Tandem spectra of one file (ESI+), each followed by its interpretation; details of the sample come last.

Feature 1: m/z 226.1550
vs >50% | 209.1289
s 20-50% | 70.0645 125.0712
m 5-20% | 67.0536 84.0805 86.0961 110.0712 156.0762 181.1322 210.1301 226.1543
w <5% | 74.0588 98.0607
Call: Composition C11H20N3O2+; not identified further. Elutes at 2.3 min.
Annotated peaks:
- 67.0536 = C5H7+ loss of C6H13N3O2
- 70.0645 = C4H8N+ loss of C7H12N2O2
- 84.0805 = C5H10N+ loss of C6H10N2O2
- 86.0961 = C5H12N+ loss of C6H8N2O2
- 98.0607 = C5H8NO+ loss of C6H12N2O
- 110.0712 = C5H8N3+ loss of C6H12O2
- 125.0712 = C6H9N2O+ loss of C5H11NO
- 156.0762 = C6H10N3O2+ loss of C5H10
- 209.1289 = C11H17N2O2+ loss of NH3
- 226.1543 = C11H20N3O2+ precursor

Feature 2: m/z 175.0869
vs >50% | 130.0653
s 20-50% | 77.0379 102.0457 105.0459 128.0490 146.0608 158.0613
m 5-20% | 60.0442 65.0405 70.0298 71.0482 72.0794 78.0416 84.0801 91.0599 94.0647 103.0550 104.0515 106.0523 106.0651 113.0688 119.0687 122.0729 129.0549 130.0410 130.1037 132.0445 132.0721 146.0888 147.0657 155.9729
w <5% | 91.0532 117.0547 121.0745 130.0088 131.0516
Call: Composition C10H11N2O+; not identified further. Elutes at 2.6 min.
Annotated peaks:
- 60.0442 = C2H6NO+ loss of C8H5N
- 77.0379 = C6H5+ loss of C4H6N2O
- 94.0647 = C6H8N+ loss of C4H3NO
- 102.0457 = C8H6+•
- 103.0550 = C8H7+ loss of C2H4N2O
- 106.0651 = C7H8N+ loss of C3H3NO
- 128.0490 = C9H6N+ loss of CH5NO
- 130.0653 = C9H8N+ loss of CH3NO
- 132.0445 = C8H6NO+ loss of C2H5N
- 146.0608 = C9H8NO+ loss of CH3N

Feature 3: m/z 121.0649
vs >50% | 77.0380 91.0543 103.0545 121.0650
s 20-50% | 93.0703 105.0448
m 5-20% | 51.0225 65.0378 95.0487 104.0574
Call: Composition C8H9O+; not identified further. Elutes at 2.2 min.
Annotated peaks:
- 51.0225 = C4H3+ loss of C4H6O
- 65.0378 = C5H5+ loss of C3H4O
- 77.0380 = C6H5+ loss of C2H4O
- 91.0543 = C7H7+ loss of CH2O
- 93.0703 = C7H9+ loss of CO
- 95.0487 = C6H7O+ loss of C2H2
- 103.0545 = C8H7+ loss of H2O
- 121.0650 = C8H9O+ precursor

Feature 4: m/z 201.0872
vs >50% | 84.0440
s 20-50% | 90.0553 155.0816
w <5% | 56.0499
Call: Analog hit: Pyroglutamylglycine | O=C(O)CNC(=O)C1CCC(=O)N1 | [M+H]+ | delta +14.0157 | +CH2. Ion C8H13N2O4+, neutral C8H12N2O4. Likely change: one more CH2 (methylated form or homolog). The scaffold is a hypothesis. Elutes at 2.3 min.
Annotated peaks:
- 56.0499 = C3H6N+ loss of C5H7NO4
- 84.0440 = C4H6NO+ loss of C4H7NO3
- 90.0553 = C3H8NO2+ loss of C5H5NO2
- 155.0816 = C7H11N2O2+ loss of CH2O2

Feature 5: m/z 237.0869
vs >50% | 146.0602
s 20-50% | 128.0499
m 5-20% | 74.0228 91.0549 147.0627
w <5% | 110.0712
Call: Ion C11H13N2O4+, likely [M+H]+ of C11H12N2O4; structure open. Elutes at 2.2 min.
Annotated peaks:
- 74.0228 = C2H4NO2+ loss of C9H9NO2
- 91.0549 = C7H7+ loss of C4H6N2O4
- 128.0499 = C9H6N+ loss of C2H7NO4
- 146.0602 = C9H8NO+ loss of C2H5NO3
Possible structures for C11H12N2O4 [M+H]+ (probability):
- 3-(3-hydroxy-2-oxo-2,3-dihydro-1H-indol-3-yl)-alanine, NC(CC1(O)C(=O)Nc2ccccc21)C(=O)O 29%
- O=C(O)C1CC2c3ccccc3N(O)C2(O)N1 9%
- O=C(O)C1CC2(O)c3cccc(O)c3NC2N1 5%
- 2-amino-3-[(3S)-3-hydroperoxyindol-3-yl]propanoic acid, NC(CC1(OO)C=Nc2ccccc21)C(=O)O 5%
- 2-amino-3-(1-hydroxy-2-oxo-3H-indol-3-yl)propanoic acid, NC(CC1C(=O)N(O)c2ccccc21)C(=O)O 5%
- other 47%

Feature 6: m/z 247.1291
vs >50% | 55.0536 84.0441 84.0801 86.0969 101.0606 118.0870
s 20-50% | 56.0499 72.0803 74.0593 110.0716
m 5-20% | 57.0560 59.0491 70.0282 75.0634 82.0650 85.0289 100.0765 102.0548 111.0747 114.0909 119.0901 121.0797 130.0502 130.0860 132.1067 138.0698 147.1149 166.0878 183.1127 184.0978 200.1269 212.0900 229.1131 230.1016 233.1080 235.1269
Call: Ion C10H19N2O5+, likely [M+H]+ of C10H18N2O5; structure open. Elutes at 2.4 min.
Annotated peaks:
- 55.0536 = C4H7+ loss of C6H12N2O5
- 56.0499 = C3H6N+ loss of C7H13NO5
- 59.0491 = C3H7O+ loss of C7H12N2O4
- 70.0282 = C3H4NO+ loss of C7H15NO4
- 72.0803 = C4H10N+ loss of C6H9NO5
- 74.0593 = C3H8NO+ loss of C7H11NO4
- 82.0650 = C5H8N+ loss of C5H11NO5
- 84.0441 = C4H6NO+ loss of C6H13NO4
- 84.0801 = C5H10N+ loss of C5H9NO5
- 85.0289 = C4H5O2+ loss of C6H14N2O3
- 86.0969 = C5H12N+ loss of C5H7NO5
- 100.0765 = C5H10NO+ loss of C5H9NO4
- 101.0606 = C5H9O2+ loss of C5H10N2O3
- 102.0548 = C4H8NO2+ loss of C6H11NO3
- 114.0909 = C6H12NO+ loss of C4H7NO4
- 118.0870 = C5H12NO2+ loss of C5H7NO3
- 130.0502 = C5H8NO3+ loss of C5H11NO2
- 130.0860 = C6H12NO2+ loss of C4H7NO3
- 183.1127 = C9H15N2O2+ loss of CH2O2 + H2O
- 184.0978 = C9H14NO3+ loss of CH5NO2
- 230.1016 = C10H16NO5+ loss of NH3

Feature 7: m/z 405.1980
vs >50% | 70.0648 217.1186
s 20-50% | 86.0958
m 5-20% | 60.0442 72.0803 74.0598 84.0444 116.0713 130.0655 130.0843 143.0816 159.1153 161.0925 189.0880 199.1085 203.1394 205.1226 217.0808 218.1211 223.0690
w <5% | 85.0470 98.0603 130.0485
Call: Ion C16H29N4O8+, likely [M+H]+ of C16H28N4O8; structure open. Elutes at 2.4 min.
Annotated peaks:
- 60.0442 = C2H6NO+
- 70.0648 = C4H8N+
- 72.0803 = C4H10N+
- 74.0598 = C3H8NO+
- 84.0444 = C4H6NO+
- 86.0958 = C5H12N+
- 98.0603 = C5H8NO+
- 116.0713 = C5H10NO2+
- 130.0655 = C9H8N+
- 143.0816 = C6H11N2O2+
- 161.0925 = C6H13N2O3+
- 189.0880 = C7H13N2O4+
- 199.1085 = C9H15N2O3+
- 203.1394 = C9H19N2O3+
- 205.1226 = C13H17O2+
- 217.1186 = C9H17N2O4+ loss of C7H12N2O4
Possible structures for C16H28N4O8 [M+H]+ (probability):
- CC(O)C(NC(=O)C1CCCN1C(=O)C(NC(=O)C(N)CO)C(C)O)C(=O)O (in silico) 18%
- other 82%

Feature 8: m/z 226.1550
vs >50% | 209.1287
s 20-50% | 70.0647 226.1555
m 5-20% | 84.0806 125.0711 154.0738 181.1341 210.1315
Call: Ion C11H20N3O2+, likely [M+H]+ of C11H19N3O2; structure open. Elutes at 2.6 min.
Annotated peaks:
- 70.0647 = C4H8N+ loss of C7H12N2O2
- 84.0806 = C5H10N+ loss of C6H10N2O2
- 125.0711 = C6H9N2O+ loss of C5H11NO
- 181.1341 = C10H17N2O+ loss of CH3NO
- 209.1287 = C11H17N2O2+ loss of NH3
- 226.1555 = C11H20N3O2+ precursor
Possible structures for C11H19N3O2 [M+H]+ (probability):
- NCCCCC1NC(=O)C2CCCN2C1=O 30%
- other 70%

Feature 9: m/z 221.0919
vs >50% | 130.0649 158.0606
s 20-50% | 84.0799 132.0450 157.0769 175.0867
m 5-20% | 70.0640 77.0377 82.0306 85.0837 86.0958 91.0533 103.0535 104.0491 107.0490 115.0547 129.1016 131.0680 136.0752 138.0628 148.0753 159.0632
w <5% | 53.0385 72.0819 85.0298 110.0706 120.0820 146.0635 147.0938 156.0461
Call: Ion C11H13N2O3+, likely [M+H]+ of C11H12N2O3; structure open. Elutes at 2.6 min.
Annotated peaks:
- 53.0385 = C4H5+ loss of C7H8N2O3
- 77.0377 = C6H5+ loss of C5H8N2O3
- 84.0799 = C5H10N+ loss of C6H3NO3
- 103.0535 = C8H7+ loss of C3H6N2O3
- 104.0491 = C7H6N+ loss of C4H7NO3
- 107.0490 = C7H7O+ loss of C4H6N2O2
- 115.0547 = C9H7+ loss of C2H6N2O3
- 130.0649 = C9H8N+ loss of C2H5NO3
- 132.0450 = C8H6NO+ loss of C3H7NO2
- 136.0752 = C8H10NO+ loss of C3H3NO2
- 148.0753 = C9H10NO+ loss of C2H3NO2
- 157.0769 = C10H9N2+ loss of CH2O2 + H2O
- 158.0606 = C10H8NO+ loss of CH5NO2
- 175.0867 = C10H11N2O+ loss of CH2O2
Possible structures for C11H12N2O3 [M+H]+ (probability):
- Oxindolylalanine, NC(CC1C(=O)Nc2ccccc21)C(=O)O 25%
- 2-amino-3-(3-hydroxyindol-3-yl)propanoic acid, NC(CC1(O)C=Nc2ccccc21)C(=O)O 5%
- 2-(3-amino-2-oxo-3,4-dihydro-1H-quinolin-4-yl)acetic acid, NC1C(=O)Nc2ccccc2C1CC(=O)O 4%
- NC1CC2(O)C(O)c3ccccc3N2C1=O (in silico) 3%
- other 63%

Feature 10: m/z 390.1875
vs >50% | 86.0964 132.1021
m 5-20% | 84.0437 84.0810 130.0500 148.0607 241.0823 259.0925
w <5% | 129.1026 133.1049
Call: Ion C16H28N3O8+, likely [M+H]+ of C16H27N3O8; structure open. Elutes at 2.3 min.
Annotated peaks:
- 84.0437 = C4H6NO+
- 84.0810 = C5H10N+
- 86.0964 = C5H12N+
- 129.1026 = C6H13N2O+
- 130.0500 = C5H8NO3+
- 132.1021 = C6H14NO2+
- 148.0607 = C5H10NO4+
- 241.0823 = C10H13N2O5+ loss of C6H15NO3
- 259.0925 = C10H15N2O6+ loss of C6H13NO2
Possible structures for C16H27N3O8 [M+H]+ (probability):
- Glu-Glu-Ile, CCC(C)C(NC(=O)C(CCC(=O)O)NC(=O)C(N)CCC(=O)O)C(=O)O 30%
- Glu-Glu-Leu, CC(C)CC(NC(=O)C(CCC(=O)O)NC(=O)C(N)CCC(=O)O)C(=O)O 10%
- Glu-Ile-Glu, CCC(C)C(NC(=O)C(N)CCC(=O)O)C(=O)NC(CCC(=O)O)C(=O)O 3%
- other 57%

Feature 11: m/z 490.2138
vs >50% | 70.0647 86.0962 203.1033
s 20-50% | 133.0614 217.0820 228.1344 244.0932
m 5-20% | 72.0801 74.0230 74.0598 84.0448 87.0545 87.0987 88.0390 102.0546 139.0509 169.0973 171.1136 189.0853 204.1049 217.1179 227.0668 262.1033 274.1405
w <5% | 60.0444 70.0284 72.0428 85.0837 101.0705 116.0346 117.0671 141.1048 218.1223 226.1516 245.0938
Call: Ion C19H32N5O10+, likely [M+H]+ of C19H31N5O10; structure open. Elutes at 2.7 min.
Annotated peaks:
- 60.0444 = C2H6NO+
- 70.0284 = C3H4NO+
- 70.0647 = C4H8N+
- 72.0801 = C4H10N+
- 74.0230 = C2H4NO2+
- 74.0598 = C3H8NO+
- 84.0448 = C4H6NO+
- 86.0962 = C5H12N+
- 87.0545 = C3H7N2O+
- 88.0390 = C3H6NO2+
- 101.0705 = C4H9N2O+
- 102.0546 = C4H8NO2+
- 116.0346 = C4H6NO3+
- 133.0614 = C4H9N2O3+
- 139.0509 = C6H7N2O2+
- 169.0973 = C8H13N2O2+
- 171.1136 = C8H15N2O2+
- 203.1033 = C8H15N2O4+
- 217.0820 = C8H13N2O5+
- 217.1179 = C9H17N2O4+
- 226.1516 = C6H20N5O4+
- 227.0668 = C9H11N2O5+
- 228.1344 = C10H18N3O3+
- 244.0932 = C9H14N3O5+
- 262.1033 = C9H16N3O6+
- 274.1405 = C11H20N3O5+

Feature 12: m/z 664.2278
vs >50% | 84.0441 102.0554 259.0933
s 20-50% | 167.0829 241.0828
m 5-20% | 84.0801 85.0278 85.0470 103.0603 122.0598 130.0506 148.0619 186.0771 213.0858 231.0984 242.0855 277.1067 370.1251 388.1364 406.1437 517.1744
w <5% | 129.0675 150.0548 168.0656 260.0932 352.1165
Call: Ion C25H38N5O16+, likely [M+H]+ of C25H37N5O16; structure open. Elutes at 2.6 min.
Annotated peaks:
- 84.0441 = C4H6NO+
- 84.0801 = C5H10N+
- 85.0278 = C4H5O2+
- 102.0554 = C4H8NO2+
- 122.0598 = C7H8NO+
- 130.0506 = C5H8NO3+
- 148.0619 = C6H6N5+
- 150.0548 = C8H8NO2+
- 168.0656 = C8H10NO3+
- 213.0858 = C7H11N5O3+•
- 231.0984 = C9H15N2O5+
- 241.0828 = C10H13N2O5+
- 259.0933 = C10H15N2O6+
- 260.0932 = C15H10N5+
- 277.1067 = C15H17O5+
- 370.1251 = C15H20N3O8+
- 388.1364 = C15H22N3O9+
Possible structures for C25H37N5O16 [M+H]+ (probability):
- NC(CCC(=O)O)C(=O)NC(CCC(=O)O)C(=O)NC(CCC(=O)O)C(=O)NC(CCC(=O)O)C(=O)NC(CCC(=O)O)C(=O)O (in silico) 12%
- other 88%

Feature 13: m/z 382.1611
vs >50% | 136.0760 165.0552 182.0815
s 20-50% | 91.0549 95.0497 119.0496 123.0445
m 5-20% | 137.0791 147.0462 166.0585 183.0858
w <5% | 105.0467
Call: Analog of Glutamyltyrosine (NC(CCC(O)=NC(Cc1ccc(O)cc1)C(=O)O)C(=O)O); mass difference +71.0371, +C3H5NO. Ion C17H24N3O7+, neutral C17H23N3O7. The scaffold is a hypothesis. Elutes at 2.1 min.
Annotated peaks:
- 91.0549 = C7H7+
- 95.0497 = C6H7O+
- 119.0496 = C8H7O+
- 123.0445 = C7H7O2+
- 136.0760 = C8H10NO+
- 165.0552 = C9H9O3+
- 182.0815 = C9H12NO3+

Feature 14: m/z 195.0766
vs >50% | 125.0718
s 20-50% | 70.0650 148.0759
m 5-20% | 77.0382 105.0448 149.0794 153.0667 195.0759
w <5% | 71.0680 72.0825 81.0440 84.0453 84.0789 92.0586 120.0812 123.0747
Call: Composition C9H11N2O3+; not identified further. Elutes at 2.7 min.
Annotated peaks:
- 70.0650 = C4H8N+ loss of C5H3NO3
- 77.0382 = C6H5+ loss of C3H6N2O3
- 81.0440 = C4H5N2+ loss of C5H6O3
- 84.0453 = C4H6NO+ loss of C5H5NO2
- 105.0448 = C6H5N2+ loss of C3H6O3
- 120.0812 = C8H10N+ loss of CHNO3
- 125.0718 = C6H9N2O+ loss of C3H2O2
- 153.0667 = C7H9N2O2+ loss of C2H2O
- 195.0759 = C9H11N2O3+ precursor

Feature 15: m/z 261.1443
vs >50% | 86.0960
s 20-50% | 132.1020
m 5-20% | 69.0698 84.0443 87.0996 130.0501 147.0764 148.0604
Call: Formula C11H20N2O5, ion [M+H]+. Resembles Leu-Glu (CC(C)CC(N)C(=O)NC(CCC(=O)O)C(=O)O) but not peak for peak; possibly an isomer. Ambiguous: Isoleucylglutamate (CCC(C)C(N)C(=O)NC(CCC(=O)O)C(=O)O) fits too. Elutes at 2.0 min.
Annotated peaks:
- 69.0698 = C5H9+ loss of C6H12N2O5
- 84.0443 = C4H6NO+ loss of C7H15NO4
- 86.0960 = C5H12N+ loss of C6H9NO5
- 130.0501 = C5H8NO3+ loss of C6H13NO2
- 147.0764 = C5H11N2O3+ loss of C6H10O2
- 148.0604 = C5H10NO4+ loss of C6H11NO

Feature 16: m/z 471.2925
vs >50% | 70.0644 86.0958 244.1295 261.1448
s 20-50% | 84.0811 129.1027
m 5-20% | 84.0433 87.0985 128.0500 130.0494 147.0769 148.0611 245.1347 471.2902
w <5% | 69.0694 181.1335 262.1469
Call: Ion C21H39N6O6+, likely [M+H]+ of C21H38N6O6; structure open. Elutes at 2.5 min.
Annotated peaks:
- 69.0694 = C5H9+
- 70.0644 = C4H8N+
- 84.0811 = C5H10N+
- 86.0958 = C5H12N+
- 128.0500 = C9H6N+
- 129.1027 = C6H13N2O+
- 130.0494 = C5H8NO3+
- 147.0769 = C5H11N2O3+
- 181.1335 = C10H17N2O+
- 244.1295 = C10H18N3O4+
- 261.1448 = C11H21N2O5+
- 471.2902 = C21H39N6O6+ precursor
Possible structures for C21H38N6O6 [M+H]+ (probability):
- CC(C)C(NC(=O)C(N)CCCCN)C(=O)N1CCCC1C(=O)NC(CCC(N)=O)C(=O)O (in silico) 20%
- other 80%

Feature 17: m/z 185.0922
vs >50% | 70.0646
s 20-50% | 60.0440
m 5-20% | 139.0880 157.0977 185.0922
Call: Composition C8H13N2O3+; not identified further. Likely class: Carboxylic acids and derivatives. Elutes at 2.5 min.
Annotated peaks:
- 60.0440 = C2H6NO+ loss of C6H7NO2
- 70.0646 = C4H8N+ loss of C4H5NO3
- 157.0977 = C7H13N2O2+ loss of CO
- 185.0922 = C8H13N2O3+ precursor
Possible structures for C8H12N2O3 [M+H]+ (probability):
- O=C1NC(CO)C(=O)N2CCCC12 47%
- other 53%

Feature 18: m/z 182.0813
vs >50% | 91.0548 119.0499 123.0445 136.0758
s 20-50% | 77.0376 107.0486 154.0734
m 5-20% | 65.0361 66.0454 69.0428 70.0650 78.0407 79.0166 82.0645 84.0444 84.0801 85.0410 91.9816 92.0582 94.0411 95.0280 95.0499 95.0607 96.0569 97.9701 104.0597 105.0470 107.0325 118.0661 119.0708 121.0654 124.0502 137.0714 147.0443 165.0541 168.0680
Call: Formula C9H11NO3, ion [M+H]+. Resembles Tyrosine (NC(Cc1ccc(O)cc1)C(=O)O) but not peak for peak; possibly an isomer. Elutes at 2.4 min.
Annotated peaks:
- 91.0548 = C7H7+ loss of C2H5NO3
- 95.0499 = C6H7O+ loss of C3H5NO2
- 107.0486 = C7H7O+ loss of C2H5NO2
- 118.0661 = C8H8N+ loss of CH2O2 + H2O
- 119.0499 = C8H7O+ loss of CH5NO2
- 121.0654 = C8H9O+ loss of CH3NO2
- 123.0445 = C7H7O2+ loss of C2H5NO
- 136.0758 = C8H10NO+ loss of CH2O2
- 147.0443 = C9H7O2+ loss of H2O + NH3
- 165.0541 = C9H9O3+ loss of NH3

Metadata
Organism: Pseudomonas aeruginosa
Mass spectrometer: timsTOF Pro
Preparation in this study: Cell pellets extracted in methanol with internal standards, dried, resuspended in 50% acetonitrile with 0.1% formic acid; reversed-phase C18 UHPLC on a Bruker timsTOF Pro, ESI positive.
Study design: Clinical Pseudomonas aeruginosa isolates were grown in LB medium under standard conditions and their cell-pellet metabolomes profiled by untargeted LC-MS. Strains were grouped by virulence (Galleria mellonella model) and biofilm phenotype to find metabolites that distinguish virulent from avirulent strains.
Sample metadata: strain: isolate CH2690; medium: LB medium; method: reversed-phase C18 LC-MS, ESI positive, timsTOF Pro; time: grown to OD600 about 2; extract: methanol; material: bacterial cell pellet
Dataset: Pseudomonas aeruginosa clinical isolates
